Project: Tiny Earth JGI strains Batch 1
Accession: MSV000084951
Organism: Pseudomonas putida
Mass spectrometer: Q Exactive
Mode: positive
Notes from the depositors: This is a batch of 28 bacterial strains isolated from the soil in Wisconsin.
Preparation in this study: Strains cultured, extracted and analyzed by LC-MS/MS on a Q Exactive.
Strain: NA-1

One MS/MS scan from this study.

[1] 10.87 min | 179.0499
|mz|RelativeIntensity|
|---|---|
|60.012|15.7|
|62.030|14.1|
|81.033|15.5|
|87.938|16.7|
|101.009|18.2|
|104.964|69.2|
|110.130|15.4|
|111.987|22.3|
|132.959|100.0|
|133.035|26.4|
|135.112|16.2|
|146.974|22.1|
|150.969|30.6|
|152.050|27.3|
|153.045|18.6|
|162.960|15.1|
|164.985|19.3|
No confident match or formula.
